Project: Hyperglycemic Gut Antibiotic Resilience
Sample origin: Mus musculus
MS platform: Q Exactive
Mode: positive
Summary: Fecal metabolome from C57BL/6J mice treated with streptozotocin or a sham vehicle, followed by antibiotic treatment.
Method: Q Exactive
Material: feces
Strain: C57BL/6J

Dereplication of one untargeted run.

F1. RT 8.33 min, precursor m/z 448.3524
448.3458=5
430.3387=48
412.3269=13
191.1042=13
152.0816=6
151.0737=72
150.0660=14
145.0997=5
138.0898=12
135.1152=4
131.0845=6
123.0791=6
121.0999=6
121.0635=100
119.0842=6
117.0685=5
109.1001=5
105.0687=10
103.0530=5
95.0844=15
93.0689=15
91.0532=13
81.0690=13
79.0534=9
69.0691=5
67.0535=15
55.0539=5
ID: Formula only (level 4): C26H45N3O3, [M+H]+.
Peaks: 430.3387 = C26H44N3O2+ (H2O lost); 152.0816 = C7H10N3O+; 150.0660 = C7H8N3O+; 145.0997 = C11H13+; 138.0898 = C8H12NO+; 135.1152 = C10H15+; 131.0845 = C10H11+; 121.0999 = C9H13+; 119.0842 = C9H11+; 117.0685 = C9H9+; 109.1001 = C8H13+; 105.0687 = C8H9+; 103.0530 = C8H7+; 95.0844 = C7H11+; 93.0689 = C7H9+; 91.0532 = C7H7+; 81.0690 = C6H9+; 79.0534 = C6H7+; 69.0691 = C5H9+; 67.0535 = C5H7+; 55.0539 = C4H7+

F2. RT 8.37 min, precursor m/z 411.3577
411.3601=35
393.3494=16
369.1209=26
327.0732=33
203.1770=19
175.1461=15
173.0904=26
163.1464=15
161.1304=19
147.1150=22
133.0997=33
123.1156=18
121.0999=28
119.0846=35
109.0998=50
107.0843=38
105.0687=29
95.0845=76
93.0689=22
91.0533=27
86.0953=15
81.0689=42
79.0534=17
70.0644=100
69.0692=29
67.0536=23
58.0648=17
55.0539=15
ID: Formula C24H46N2O3 ([M+H]+), rings plus double bonds: 3. No structure assigned.
Peaks: 411.3601 = C24H47N2O3+ precursor; 393.3494 = C24H45N2O2+ (H2O lost); 173.0904 = C7H13N2O3+; 163.1464 = C12H19+; 147.1150 = C11H15+; 133.0997 = C10H13+; 123.1156 = C9H15+; 121.0999 = C9H13+; 119.0846 = C9H11+; 109.0998 = C8H13+; 107.0843 = C8H11+; 105.0687 = C8H9+; 95.0845 = C7H11+; 93.0689 = C7H9+; 91.0533 = C7H7+; 86.0953 = C5H12N+; 81.0689 = C6H9+; 79.0534 = C6H7+; 70.0644 = C4H8N+; 69.0692 = C5H9+; 67.0536 = C5H7+; 58.0648 = C3H8N+; 55.0539 = C4H7+

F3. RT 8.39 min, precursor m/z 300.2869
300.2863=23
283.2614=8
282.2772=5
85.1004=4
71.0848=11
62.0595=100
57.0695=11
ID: Neutral formula C18H37NO2 ([M+H]+); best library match Palmitoylethanolamide, SMILES CCCCCCCCCCCCCCCC(=O)NCCO. The spectrum does not place double bonds or branches.
Peaks: 300.2863 = C18H38NO2+ precursor; 283.2614 = C18H35O2+ (NH3 lost); 282.2772 = C18H36NO+ (H2O lost); 85.1004 = C6H13+; 71.0848 = C5H11+; 62.0595 = C2H8NO+; 57.0695 = C4H9+

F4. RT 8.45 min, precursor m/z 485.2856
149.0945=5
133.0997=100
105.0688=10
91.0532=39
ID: Ion formula probably C29H41O6+. Another ion of the same compound would help confirm this.
Peaks: 149.0945 = C10H13O+; 133.0997 = C10H13+; 105.0688 = C8H9+; 91.0532 = C7H7+

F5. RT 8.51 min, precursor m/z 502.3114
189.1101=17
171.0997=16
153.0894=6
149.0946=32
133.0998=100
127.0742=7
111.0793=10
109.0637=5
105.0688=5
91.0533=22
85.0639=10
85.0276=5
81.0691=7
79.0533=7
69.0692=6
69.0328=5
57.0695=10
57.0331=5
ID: C29H40O6, [M+NH4]+: CCCc1ccc(C2OC(C(O)CO)C3OC(c4ccc(CCC)cc4)OC(CCC)C3O2)cc1 or an isomer (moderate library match). Belongs to Benzene and substituted derivatives.
Peaks: 189.1101 = C9H17O4+; 171.0997 = C9H15O3+; 153.0894 = C9H13O2+; 149.0946 = C10H13O+; 133.0998 = C10H13+; 109.0637 = C7H9O+; 105.0688 = C8H9+; 91.0533 = C7H7+; 85.0639 = C5H9O+; 79.0533 = C6H7+

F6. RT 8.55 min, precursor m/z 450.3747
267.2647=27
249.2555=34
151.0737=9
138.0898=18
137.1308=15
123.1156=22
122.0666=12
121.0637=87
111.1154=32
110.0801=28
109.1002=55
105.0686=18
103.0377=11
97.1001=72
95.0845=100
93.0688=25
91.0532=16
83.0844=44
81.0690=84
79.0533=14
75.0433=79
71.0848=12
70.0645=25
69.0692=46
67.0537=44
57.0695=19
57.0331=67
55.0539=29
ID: Ion formula C24H52NO6+; adduct and structure open.
Peaks: 151.0737 = C9H11O2+; 137.1308 = C10H17+; 123.1156 = C9H15+; 121.0637 = C8H9O+; 111.1154 = C8H15+; 109.1002 = C8H13+; 105.0686 = C8H9+; 103.0377 = C4H7O3+; 97.1001 = C7H13+; 95.0845 = C7H11+; 93.0688 = C7H9+; 91.0532 = C7H7+; 83.0844 = C6H11+; 81.0690 = C6H9+; 79.0533 = C6H7+; 75.0433 = C3H7O2+; 71.0848 = C5H11+; 69.0692 = C5H9+; 67.0537 = C5H7+; 57.0695 = C4H9+; 57.0331 = C3H5O+; 55.0539 = C4H7+

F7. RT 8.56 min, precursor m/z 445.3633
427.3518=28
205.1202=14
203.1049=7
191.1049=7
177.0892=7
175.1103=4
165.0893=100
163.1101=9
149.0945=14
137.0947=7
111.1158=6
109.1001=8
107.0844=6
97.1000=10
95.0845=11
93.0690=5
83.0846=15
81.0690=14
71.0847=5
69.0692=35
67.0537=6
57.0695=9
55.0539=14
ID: Ion formula C29H49O3+; adduct and structure open. Class: Prenol lipids.
Peaks: 205.1202 = C13H17O2+; 203.1049 = C13H15O2+; 191.1049 = C12H15O2+; 177.0892 = C11H13O2+; 175.1103 = C12H15O+; 165.0893 = C10H13O2+; 163.1101 = C11H15O+; 149.0945 = C10H13O+; 137.0947 = C9H13O+; 111.1158 = C8H15+; 109.1001 = C8H13+; 107.0844 = C8H11+; 97.1000 = C7H13+; 95.0845 = C7H11+; 93.0690 = C7H9+; 83.0846 = C6H11+; 81.0690 = C6H9+; 71.0847 = C5H11+; 69.0692 = C5H9+; 67.0537 = C5H7+; 57.0695 = C4H9+; 55.0539 = C4H7+

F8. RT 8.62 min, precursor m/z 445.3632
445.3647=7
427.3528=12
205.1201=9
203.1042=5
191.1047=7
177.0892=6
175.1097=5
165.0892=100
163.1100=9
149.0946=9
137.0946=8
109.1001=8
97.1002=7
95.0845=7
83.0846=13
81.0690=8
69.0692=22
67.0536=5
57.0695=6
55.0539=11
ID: Ion formula C29H49O3+; adduct and structure open. Class: Prenol lipids.
Peaks: 445.3647 = C29H49O3+ precursor; 427.3528 = C29H47O2+ (H2O lost); 205.1201 = C13H17O2+; 203.1042 = C13H15O2+; 191.1047 = C12H15O2+; 177.0892 = C11H13O2+; 175.1097 = C12H15O+; 165.0892 = C10H13O2+; 163.1100 = C11H15O+; 149.0946 = C10H13O+; 137.0946 = C9H13O+; 109.1001 = C8H13+; 97.1002 = C7H13+; 95.0845 = C7H11+; 83.0846 = C6H11+; 81.0690 = C6H9+; 69.0692 = C5H9+; 67.0536 = C5H7+; 57.0695 = C4H9+; 55.0539 = C4H7+

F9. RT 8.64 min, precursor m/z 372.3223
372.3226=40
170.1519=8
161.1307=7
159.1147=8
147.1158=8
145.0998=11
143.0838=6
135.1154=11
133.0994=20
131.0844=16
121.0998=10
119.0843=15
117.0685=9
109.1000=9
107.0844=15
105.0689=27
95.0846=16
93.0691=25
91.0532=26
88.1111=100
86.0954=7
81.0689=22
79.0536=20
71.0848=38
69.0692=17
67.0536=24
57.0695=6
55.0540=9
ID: Ion formula C25H42NO+; adduct and structure open.
Peaks: 372.3226 = C25H42NO+ precursor; 170.1519 = C10H20NO+; 161.1307 = C12H17+; 147.1158 = C11H15+; 145.0998 = C11H13+; 143.0838 = C11H11+; 135.1154 = C10H15+; 133.0994 = C10H13+; 131.0844 = C10H11+; 121.0998 = C9H13+; 119.0843 = C9H11+; 117.0685 = C9H9+; 109.1000 = C8H13+; 107.0844 = C8H11+; 105.0689 = C8H9+; 95.0846 = C7H11+; 93.0691 = C7H9+; 91.0532 = C7H7+; 88.1111 = C5H14N+; 86.0954 = C5H12N+; 81.0689 = C6H9+; 79.0536 = C6H7+; 71.0848 = C5H11+; 69.0692 = C5H9+; 67.0536 = C5H7+; 57.0695 = C4H9+; 55.0540 = C4H7+
Candidates, with the chance of each: amylamine-C20:5, CCC=CCC=CCC=CCC=CCC=CCCCC(=O)NCCCCC as [M+H]+ (0.07); CCCCCNC(=O)CCCC=CCC=CCC=CC=CC(O)CCCCC as [M+H-H2O]+ (in silico) (0.06); none of these (0.87)

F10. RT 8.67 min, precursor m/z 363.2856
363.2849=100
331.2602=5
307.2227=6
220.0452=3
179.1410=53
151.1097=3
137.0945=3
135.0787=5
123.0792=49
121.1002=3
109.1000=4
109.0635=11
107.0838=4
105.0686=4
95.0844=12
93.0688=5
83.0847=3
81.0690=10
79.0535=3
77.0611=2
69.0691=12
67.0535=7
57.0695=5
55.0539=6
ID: Ion formula C23H39O3+; adduct and structure open. Class: Fatty Acyls.
Peaks: 331.2602 = C22H35O2+ (CH4O lost); 179.1410 = C12H19O+; 137.0945 = C9H13O+; 135.0787 = C9H11O+; 123.0792 = C8H11O+; 121.1002 = C9H13+; 109.1000 = C8H13+; 109.0635 = C7H9O+; 107.0838 = C8H11+; 105.0686 = C8H9+; 95.0844 = C7H11+; 93.0688 = C7H9+; 83.0847 = C6H11+; 81.0690 = C6H9+; 79.0535 = C6H7+; 77.0611 = C3H9O2+; 69.0691 = C5H9+; 67.0535 = C5H7+; 57.0695 = C4H9+; 55.0539 = C4H7+

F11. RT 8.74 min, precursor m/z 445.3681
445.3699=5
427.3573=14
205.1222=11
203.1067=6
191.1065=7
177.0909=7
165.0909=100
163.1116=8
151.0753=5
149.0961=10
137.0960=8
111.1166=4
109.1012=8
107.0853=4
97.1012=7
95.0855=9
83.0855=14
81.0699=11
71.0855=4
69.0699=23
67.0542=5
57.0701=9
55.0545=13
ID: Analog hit: alpha-TOCHOPHERYL ACETATE | CC(=O)Oc1c(C)c(C)c2c(c1C)CCC(C)(CCCC(C)CCCC(C)CCCC(C)C)O2 | [M+H]+ | delta -28.0313 | -C2H4. Ion C29H49O3+, neutral C29H48O3. The scaffold is a hypothesis.
Peaks: 445.3699 = C29H49O3+ precursor; 165.0909 = C10H13O2+; 149.0961 = C10H13O+; 137.0960 = C9H13O+; 109.1012 = C8H13+; 107.0853 = C8H11+; 97.1012 = C7H13+; 95.0855 = C7H11+; 83.0855 = C6H11+; 81.0699 = C6H9+; 71.0855 = C5H11+; 69.0699 = C5H9+; 67.0542 = C5H7+; 57.0701 = C4H9+; 55.0545 = C4H7+

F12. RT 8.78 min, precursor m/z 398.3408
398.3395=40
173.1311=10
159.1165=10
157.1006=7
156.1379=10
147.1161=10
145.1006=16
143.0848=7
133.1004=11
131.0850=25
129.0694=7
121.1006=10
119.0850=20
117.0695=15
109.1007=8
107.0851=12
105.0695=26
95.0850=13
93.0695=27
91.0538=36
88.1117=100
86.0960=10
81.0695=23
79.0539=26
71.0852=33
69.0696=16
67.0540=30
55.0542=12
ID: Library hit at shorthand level: *NCCCCC with * = one 22:6 acyl chain | C27H43NO | [M+H]+.
Peaks: 398.3395 = C27H44NO+ precursor; 173.1311 = C13H17+; 159.1165 = C12H15+; 157.1006 = C12H13+; 156.1379 = C9H18NO+; 147.1161 = C11H15+; 145.1006 = C11H13+; 143.0848 = C11H11+; 133.1004 = C10H13+; 131.0850 = C10H11+; 129.0694 = C10H9+; 121.1006 = C9H13+; 119.0850 = C9H11+; 117.0695 = C9H9+; 109.1007 = C8H13+; 107.0851 = C8H11+; 105.0695 = C8H9+; 95.0850 = C7H11+; 93.0695 = C7H9+; 91.0538 = C7H7+; 88.1117 = C5H14N+; 86.0960 = C5H12N+; 81.0695 = C6H9+; 79.0539 = C6H7+; 71.0852 = C5H11+; 69.0696 = C5H9+; 67.0540 = C5H7+; 55.0542 = C4H7+

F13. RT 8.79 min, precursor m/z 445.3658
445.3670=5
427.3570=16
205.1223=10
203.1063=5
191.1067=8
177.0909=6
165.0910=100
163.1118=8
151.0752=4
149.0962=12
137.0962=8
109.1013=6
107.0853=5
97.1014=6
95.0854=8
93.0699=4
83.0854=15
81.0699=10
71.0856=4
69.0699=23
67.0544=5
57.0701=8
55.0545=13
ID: Ion formula C29H49O3+; adduct and structure open. Class: Prenol lipids.
Peaks: 445.3670 = C29H49O3+ precursor; 427.3570 = C29H47O2+ (H2O lost); 205.1223 = C13H17O2+; 203.1063 = C13H15O2+; 191.1067 = C12H15O2+; 177.0909 = C11H13O2+; 165.0910 = C10H13O2+; 163.1118 = C11H15O+; 151.0752 = C9H11O2+; 149.0962 = C10H13O+; 137.0962 = C9H13O+; 109.1013 = C8H13+; 107.0853 = C8H11+; 97.1014 = C7H13+; 95.0854 = C7H11+; 93.0699 = C7H9+; 83.0854 = C6H11+; 81.0699 = C6H9+; 71.0856 = C5H11+; 69.0699 = C5H9+; 67.0544 = C5H7+; 57.0701 = C4H9+; 55.0545 = C4H7+

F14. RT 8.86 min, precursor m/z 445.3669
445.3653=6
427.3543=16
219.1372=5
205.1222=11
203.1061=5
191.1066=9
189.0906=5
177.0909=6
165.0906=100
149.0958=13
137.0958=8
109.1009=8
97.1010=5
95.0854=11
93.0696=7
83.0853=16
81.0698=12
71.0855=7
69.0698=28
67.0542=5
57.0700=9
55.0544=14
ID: Ion formula C29H49O3+; adduct and structure open. Class: Prenol lipids.
Peaks: 445.3653 = C29H49O3+ precursor; 427.3543 = C29H47O2+ (H2O lost); 219.1372 = C14H19O2+; 205.1222 = C13H17O2+; 203.1061 = C13H15O2+; 191.1066 = C12H15O2+; 189.0906 = C12H13O2+; 177.0909 = C11H13O2+; 165.0906 = C10H13O2+; 149.0958 = C10H13O+; 137.0958 = C9H13O+; 109.1009 = C8H13+; 97.1010 = C7H13+; 95.0854 = C7H11+; 93.0696 = C7H9+; 83.0853 = C6H11+; 81.0698 = C6H9+; 71.0855 = C5H11+; 69.0698 = C5H9+; 67.0542 = C5H7+; 57.0700 = C4H9+; 55.0544 = C4H7+

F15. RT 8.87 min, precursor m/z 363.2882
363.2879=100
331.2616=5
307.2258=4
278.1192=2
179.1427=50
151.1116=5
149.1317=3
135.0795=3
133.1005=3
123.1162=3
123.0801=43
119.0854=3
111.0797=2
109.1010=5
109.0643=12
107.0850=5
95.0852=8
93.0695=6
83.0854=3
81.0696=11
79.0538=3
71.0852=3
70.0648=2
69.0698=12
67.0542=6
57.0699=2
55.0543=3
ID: Ion formula C23H39O3+; adduct and structure open. Class: Fatty Acyls.
Peaks: 363.2879 = C23H39O3+ precursor; 331.2616 = C22H35O2+ (CH4O lost); 307.2258 = C19H31O3+ (C4H8 lost); 179.1427 = C12H19O+; 151.1116 = C10H15O+; 149.1317 = C11H17+; 135.0795 = C9H11O+; 133.1005 = C10H13+; 123.1162 = C9H15+; 123.0801 = C8H11O+; 119.0854 = C9H11+; 111.0797 = C7H11O+; 109.1010 = C8H13+; 109.0643 = C7H9O+; 107.0850 = C8H11+; 95.0852 = C7H11+; 93.0695 = C7H9+; 83.0854 = C6H11+; 81.0696 = C6H9+; 79.0538 = C6H7+; 71.0852 = C5H11+; 69.0698 = C5H9+; 67.0542 = C5H7+; 57.0699 = C4H9+; 55.0543 = C4H7+

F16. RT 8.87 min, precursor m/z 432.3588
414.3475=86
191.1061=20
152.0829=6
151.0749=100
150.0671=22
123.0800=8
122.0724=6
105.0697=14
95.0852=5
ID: C26H46N3O2+ fits the precursor and fragments; [M+H]+ of C26H45N3O2. Structure not assigned.
Peaks: 414.3475 = C26H44N3O+ (H2O lost); 191.1061 = C12H15O2+; 152.0829 = C7H10N3O+; 151.0749 = C9H11O2+; 150.0671 = C7H8N3O+; 123.0800 = C8H11O+; 105.0697 = C8H9+; 95.0852 = C7H11+

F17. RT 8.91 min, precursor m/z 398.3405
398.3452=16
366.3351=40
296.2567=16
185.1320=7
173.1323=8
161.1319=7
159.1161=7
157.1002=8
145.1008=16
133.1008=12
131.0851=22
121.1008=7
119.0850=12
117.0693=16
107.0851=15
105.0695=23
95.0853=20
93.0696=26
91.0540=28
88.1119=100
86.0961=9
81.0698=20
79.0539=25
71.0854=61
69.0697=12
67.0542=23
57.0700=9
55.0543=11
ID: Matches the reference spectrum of *NCCCCC with * = one 22:6 acyl chain: C27H43NO, ion [M+H]+. Double-bond position and branching are not determined.
Peaks: 398.3452 = C27H44NO+ precursor; 185.1320 = C14H17+; 173.1323 = C13H17+; 161.1319 = C12H17+; 159.1161 = C12H15+; 157.1002 = C12H13+; 145.1008 = C11H13+; 133.1008 = C10H13+; 131.0851 = C10H11+; 121.1008 = C9H13+; 119.0850 = C9H11+; 117.0693 = C9H9+; 107.0851 = C8H11+; 105.0695 = C8H9+; 95.0853 = C7H11+; 93.0696 = C7H9+; 91.0540 = C7H7+; 88.1119 = C5H14N+; 86.0961 = C5H12N+; 81.0698 = C6H9+; 79.0539 = C6H7+; 71.0854 = C5H11+; 69.0697 = C5H9+; 67.0542 = C5H7+; 57.0700 = C4H9+; 55.0543 = C4H7+

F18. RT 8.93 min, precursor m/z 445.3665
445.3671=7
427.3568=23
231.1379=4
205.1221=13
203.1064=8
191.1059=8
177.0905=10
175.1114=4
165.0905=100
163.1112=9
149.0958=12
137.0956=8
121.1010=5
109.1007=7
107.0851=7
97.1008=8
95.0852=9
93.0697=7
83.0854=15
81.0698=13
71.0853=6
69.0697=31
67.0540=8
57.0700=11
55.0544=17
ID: Ion formula C29H49O3+; adduct and structure open. Class: Prenol lipids.
Peaks: 445.3671 = C29H49O3+ precursor; 427.3568 = C29H47O2+ (H2O lost); 231.1379 = C15H19O2+; 205.1221 = C13H17O2+; 203.1064 = C13H15O2+; 191.1059 = C12H15O2+; 177.0905 = C11H13O2+; 175.1114 = C12H15O+; 165.0905 = C10H13O2+; 163.1112 = C11H15O+; 149.0958 = C10H13O+; 137.0956 = C9H13O+; 121.1010 = C9H13+; 109.1007 = C8H13+; 107.0851 = C8H11+; 97.1008 = C7H13+; 95.0852 = C7H11+; 93.0697 = C7H9+; 83.0854 = C6H11+; 81.0698 = C6H9+; 71.0853 = C5H11+; 69.0697 = C5H9+; 67.0540 = C5H7+; 57.0700 = C4H9+; 55.0544 = C4H7+

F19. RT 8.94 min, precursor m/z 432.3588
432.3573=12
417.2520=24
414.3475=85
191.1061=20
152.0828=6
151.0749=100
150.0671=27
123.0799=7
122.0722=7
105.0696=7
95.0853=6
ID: C26H46N3O2+ fits the precursor and fragments; [M+H]+ of C26H45N3O2. Structure not assigned.
Peaks: 432.3573 = C26H46N3O2+ precursor; 414.3475 = C26H44N3O+ (H2O lost); 191.1061 = C12H15O2+; 152.0828 = C7H10N3O+; 151.0749 = C9H11O2+; 150.0671 = C7H8N3O+; 123.0799 = C8H11O+; 122.0722 = C6H8N3+; 105.0696 = C8H9+; 95.0853 = C7H11+

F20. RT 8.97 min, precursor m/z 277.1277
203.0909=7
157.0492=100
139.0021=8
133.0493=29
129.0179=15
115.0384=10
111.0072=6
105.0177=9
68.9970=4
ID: Level 2: Triethyl citrate | C12H20O7 | [M+H]+ | CCOC(=O)CC(O)(CC(=O)OCC)C(=O)OCC.
Peaks: 203.0909 = C9H15O5+ (C3H6O2 lost); 157.0492 = C7H9O4+; 133.0493 = C5H9O4+; 129.0179 = C5H5O4+; 115.0384 = C5H7O3+; 111.0072 = C5H3O3+; 105.0177 = C3H5O4+; 68.9970 = C3HO2+

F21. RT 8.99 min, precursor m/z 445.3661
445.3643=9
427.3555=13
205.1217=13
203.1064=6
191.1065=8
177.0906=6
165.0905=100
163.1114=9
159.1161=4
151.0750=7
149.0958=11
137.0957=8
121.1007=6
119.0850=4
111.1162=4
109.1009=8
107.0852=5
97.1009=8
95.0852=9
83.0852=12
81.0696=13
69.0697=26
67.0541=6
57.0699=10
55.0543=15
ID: Ion formula C29H49O3+; adduct and structure open. Class: Prenol lipids.
Peaks: 445.3643 = C29H49O3+ precursor; 427.3555 = C29H47O2+ (H2O lost); 205.1217 = C13H17O2+; 203.1064 = C13H15O2+; 191.1065 = C12H15O2+; 177.0906 = C11H13O2+; 165.0905 = C10H13O2+; 163.1114 = C11H15O+; 159.1161 = C12H15+; 151.0750 = C9H11O2+; 149.0958 = C10H13O+; 137.0957 = C9H13O+; 121.1007 = C9H13+; 119.0850 = C9H11+; 111.1162 = C8H15+; 109.1009 = C8H13+; 107.0852 = C8H11+; 97.1009 = C7H13+; 95.0852 = C7H11+; 83.0852 = C6H11+; 81.0696 = C6H9+; 69.0697 = C5H9+; 67.0541 = C5H7+; 57.0699 = C4H9+; 55.0543 = C4H7+

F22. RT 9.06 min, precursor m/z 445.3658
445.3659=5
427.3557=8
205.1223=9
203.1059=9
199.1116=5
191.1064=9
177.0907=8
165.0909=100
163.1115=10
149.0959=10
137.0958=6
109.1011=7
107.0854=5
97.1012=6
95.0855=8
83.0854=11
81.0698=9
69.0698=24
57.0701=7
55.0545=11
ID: Ion formula C29H49O3+; adduct and structure open. Class: Prenol lipids.
Peaks: 445.3659 = C29H49O3+ precursor; 427.3557 = C29H47O2+ (H2O lost); 205.1223 = C13H17O2+; 203.1059 = C13H15O2+; 199.1116 = C14H15O+; 191.1064 = C12H15O2+; 177.0907 = C11H13O2+; 165.0909 = C10H13O2+; 163.1115 = C11H15O+; 149.0959 = C10H13O+; 137.0958 = C9H13O+; 109.1011 = C8H13+; 107.0854 = C8H11+; 97.1012 = C7H13+; 95.0855 = C7H11+; 83.0854 = C6H11+; 81.0698 = C6H9+; 69.0698 = C5H9+; 57.0701 = C4H9+; 55.0545 = C4H7+
